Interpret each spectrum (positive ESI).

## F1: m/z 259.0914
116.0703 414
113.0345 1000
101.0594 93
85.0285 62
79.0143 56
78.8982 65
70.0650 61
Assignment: Best ion formula, uncertain: C10H15N2O6+. Estimated probability 0.74. RT = 425 s.
Annotated peaks: 70.0650 = C4H8N+ (loss of C6H7NO6); 85.0285 = C4H5O2+ (loss of C6H10N2O4); 101.0594 = C5H9O2+ (loss of C5H6N2O4); 113.0345 = C4H5N2O2+ (loss of C6H10O4); 116.0703 = C5H10NO2+ (loss of C5H5NO4)

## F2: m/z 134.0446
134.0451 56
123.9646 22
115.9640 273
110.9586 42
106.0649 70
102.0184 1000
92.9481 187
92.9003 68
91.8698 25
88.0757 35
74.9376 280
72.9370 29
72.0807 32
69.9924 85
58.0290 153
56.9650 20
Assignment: C4H8NO4+; most likely C4H7NO4 as [M+H]+. No structure assigned. Estimated probability 0.94. RT = 418 s.
Structure candidates for C4H7NO4 [M+H]+, most likely first: methyl N-methoxycarbonylcarbamate, COC(=O)NC(=O)OC, p=0.48; none of these, p=0.52
Annotated peaks: 58.0290 = C2H4NO+ (loss of C2H4O3); 69.9924 = C2NO2+ (loss of C2H8O2); 102.0184 = C3H4NO3+ (loss of CH4O); 134.0451 = precursor

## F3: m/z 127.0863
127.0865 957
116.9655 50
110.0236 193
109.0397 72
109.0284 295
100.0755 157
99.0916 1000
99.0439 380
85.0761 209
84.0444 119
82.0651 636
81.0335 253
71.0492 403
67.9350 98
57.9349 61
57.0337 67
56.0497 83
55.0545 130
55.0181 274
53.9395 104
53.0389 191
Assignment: The ion is C6H11N2O+. Estimated probability 0.97. RT = 432 s.
Annotated peaks: 53.0389 = C4H5+ (loss of C2H6N2O); 55.0181 = C3H3O+ (loss of C3H8N2); 55.0545 = C4H7+ (loss of C2H4N2O); 56.0497 = C3H6N+ (loss of C3H5NO); 57.0337 = C3H5O+ (loss of C3H6N2); 71.0492 = C4H7O+ (loss of C2H4N2); 81.0335 = C5H5O+ (loss of CH6N2); 82.0651 = C5H8N+ (loss of CH3NO); 84.0444 = C4H6NO+ (loss of C2H5N); 85.0761 = C4H9N2+ (loss of C2H2O); 99.0916 = C5H11N2+ (loss of CO); 100.0755 = C5H10NO+ (loss of HCN); 127.0865 = precursor

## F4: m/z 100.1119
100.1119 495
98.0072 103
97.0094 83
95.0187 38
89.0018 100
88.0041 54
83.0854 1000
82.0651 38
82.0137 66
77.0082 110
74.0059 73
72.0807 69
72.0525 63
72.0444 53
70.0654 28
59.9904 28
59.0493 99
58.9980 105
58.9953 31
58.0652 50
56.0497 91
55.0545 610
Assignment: The ion is C6H14N+. Likely class: Organonitrogen compounds. Estimated probability 1.00. RT = 418 s.
Annotated peaks: 55.0545 = C4H7+ (loss of C2H7N); 56.0497 = C3H6N+ (loss of C3H8); 58.0652 = C3H8N+ (loss of C3H6); 72.0807 = C4H10N+ (loss of C2H4); 83.0854 = C6H11+ (loss of NH3); 100.1119 = precursor

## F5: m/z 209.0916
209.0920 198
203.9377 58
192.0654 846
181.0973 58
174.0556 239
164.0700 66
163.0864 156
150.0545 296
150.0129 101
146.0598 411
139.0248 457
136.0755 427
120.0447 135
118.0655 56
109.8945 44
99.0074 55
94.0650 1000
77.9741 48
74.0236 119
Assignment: Level 2: Kynurenine | C10H12N2O3 | [M+H]+ | Nc1ccccc1C(=O)CC(N)C(=O)O. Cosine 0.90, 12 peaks. RT = 431 s.
Annotated peaks: 74.0236 = C2H4NO2+ (loss of C8H9NO); 94.0650 = C6H8N+ (loss of C4H5NO3); 99.0074 = C4H3O3+ (loss of C6H10N2); 118.0655 = C8H8N+ (loss of C2H5NO3); 120.0447 = C7H6NO+ (loss of C3H7NO2); 136.0755 = C8H10NO+ (loss of C2H3NO2); 146.0598 = C9H8NO+ (loss of CH5NO2); 150.0545 = C8H8NO2+ (loss of C2H5NO); 163.0864 = C9H11N2O+ (loss of CH2O2); 164.0700 = C9H10NO2+ (loss of CH3NO); 174.0556 = C10H8NO2+ (loss of H2O + NH3); 192.0654 = C10H10NO3+ (loss of NH3); 209.0920 = precursor

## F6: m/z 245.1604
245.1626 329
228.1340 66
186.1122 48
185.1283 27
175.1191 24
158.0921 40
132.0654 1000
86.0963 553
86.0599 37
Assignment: C10H21N4O3+; most likely C10H20N4O3 as [M+H]+. No structure assigned. Likely class: Carboxylic acids and derivatives. Estimated probability 0.84. RT = 421 s.
Annotated peaks: 86.0963 = C5H12N+ (loss of C5H9N3O3); 132.0654 = C5H10NO3+ (loss of C5H11N3); 186.1122 = C9H16NO3+ (loss of CH5N3); 228.1340 = C10H18N3O3+ (loss of NH3); 245.1626 = precursor

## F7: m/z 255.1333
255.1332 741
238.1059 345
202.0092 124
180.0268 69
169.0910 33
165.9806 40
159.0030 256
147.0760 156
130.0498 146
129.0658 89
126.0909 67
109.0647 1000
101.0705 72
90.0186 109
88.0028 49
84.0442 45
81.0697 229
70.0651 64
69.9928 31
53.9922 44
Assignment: The ion is C12H19N2O4+. Likely class: Carboxylic acids and derivatives. Estimated probability 1.00. RT = 426 s.
Annotated peaks: 70.0651 = C4H8N+ (loss of C8H11NO4); 81.0697 = C6H9+ (loss of C6H10N2O4); 84.0442 = C4H6NO+ (loss of C8H13NO3); 88.0028 = C2H2NO3+ (loss of C10H17NO); 90.0186 = C2H4NO3+ (loss of C10H15NO); 101.0705 = C4H9N2O+ (loss of C8H10O3); 109.0647 = C7H9O+ (loss of C5H10N2O3); 126.0909 = C7H12NO+ (loss of C5H7NO3); 129.0658 = C5H9N2O2+ (loss of C7H10O2); 130.0498 = C5H8NO3+ (loss of C7H11NO); 147.0760 = C5H11N2O3+ (loss of C7H8O); 255.1332 = precursor

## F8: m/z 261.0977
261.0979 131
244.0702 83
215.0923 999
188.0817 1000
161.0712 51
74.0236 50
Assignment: C12H13N4O3+; most likely C12H12N4O3 as [M+H]+. No structure assigned. Estimated probability 0.90. RT = 425 s.
Annotated peaks: 74.0236 = C2H4NO2+ (loss of C10H9N3O); 161.0712 = C9H9N2O+ (loss of C3H4N2O2); 188.0817 = C10H10N3O+ (loss of C2H3NO2); 215.0923 = C11H11N4O+ (loss of CH2O2); 261.0979 = precursor

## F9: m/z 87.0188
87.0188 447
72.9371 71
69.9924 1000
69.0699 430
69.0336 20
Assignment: The ion is C2H3N2O2+. Possibly formed in the source. Estimated probability 0.98. RT = 433 s.
Annotated peaks: 69.9924 = C2NO2+ (loss of NH3); 87.0188 = precursor

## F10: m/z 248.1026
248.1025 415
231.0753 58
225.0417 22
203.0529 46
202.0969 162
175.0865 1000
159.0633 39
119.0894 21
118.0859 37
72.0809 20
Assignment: C12H14N3O3+; most likely C12H13N3O3 as [M+H]+. No structure assigned. Estimated probability 0.92. RT = 427 s.
Annotated peaks: 175.0865 = C10H11N2O+ (loss of C2H3NO2); 202.0969 = C11H12N3O+ (loss of CH2O2); 231.0753 = C12H11N2O3+ (loss of NH3); 248.1025 = precursor

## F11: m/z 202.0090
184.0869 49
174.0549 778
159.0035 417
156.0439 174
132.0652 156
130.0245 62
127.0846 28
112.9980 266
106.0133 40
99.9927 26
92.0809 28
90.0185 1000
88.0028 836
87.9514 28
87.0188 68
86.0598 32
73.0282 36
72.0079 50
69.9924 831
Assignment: C5H4N3O6+; most likely C5H3N3O6 as [M+H]+. No structure assigned. Estimated probability 0.98. RT = 424 s.
Structure candidates for C5H3N3O6 [M+H]+, most likely first: O=C(O)C(=O)n1c(=O)[nH]c(=O)[nH]c1=O (in silico), p=0.17; 5-nitro-2,4-dioxo-1H-pyrimidine-6-carboxylic acid, O=C(O)c1[nH]c(=O)[nH]c(=O)c1[N+](=O)[O-], p=0.08; 3-carbamoyl-2,4,5-trioxoimidazolidine-1-carboxylic acid, NC(=O)N1C(=O)C(=O)N(C(=O)O)C1=O, p=0.05; none of these, p=0.70
Annotated peaks: 69.9924 = C2NO2+ (loss of C3H4N2O4); 72.0079 = C2H2NO2+ (loss of C3H2N2O4); 87.0188 = C2H3N2O2+ (loss of C3HNO4); 88.0028 = C2H2NO3+ (loss of C3H2N2O3); 90.0185 = C2H4NO3+ (loss of C3N2O3); 106.0133 = C2H4NO4+ (loss of C3N2O2); 112.9980 = C3HN2O3+ (loss of C2H3NO3); 130.0245 = C3H4N3O3+ (loss of C2O3); 159.0035 = C4H3N2O5+ (loss of HNCO)

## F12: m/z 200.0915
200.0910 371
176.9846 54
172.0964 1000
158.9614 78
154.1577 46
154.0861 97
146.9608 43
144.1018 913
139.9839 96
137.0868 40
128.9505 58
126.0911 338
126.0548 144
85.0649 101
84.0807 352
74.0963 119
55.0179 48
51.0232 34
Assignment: The ion is C9H14NO4+. Estimated probability 0.99. RT = 420 s.
Structure candidates for C9H13NO4 [M+H]+, most likely first: 1-(2-oxopropanoyl)piperidine-2-carboxylic acid, CC(=O)C(=O)N1CCCCC1C(=O)O, p=0.16; none of these, p=0.84
Annotated peaks: 55.0179 = C3H3O+ (loss of C6H11NO3); 84.0807 = C5H10N+ (loss of C4H4O4); 85.0649 = C5H9O+ (loss of C4H5NO3); 126.0548 = C6H8NO2+ (loss of C3H6O2); 126.0911 = C7H12NO+ (loss of C2H2O3); 144.1018 = C7H14NO2+ (loss of C2O2); 154.0861 = C8H12NO2+ (loss of CH2O2); 172.0964 = C8H14NO3+ (loss of CO); 200.0910 = precursor

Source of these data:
Source: Homo sapiens
Sample: material: cord serum; method: LC-MS/MS positive, data-dependent MS2 setting IE2
Data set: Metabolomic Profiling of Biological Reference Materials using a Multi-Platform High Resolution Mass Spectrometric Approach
Tags: Metabolomics, Biofluid
Repository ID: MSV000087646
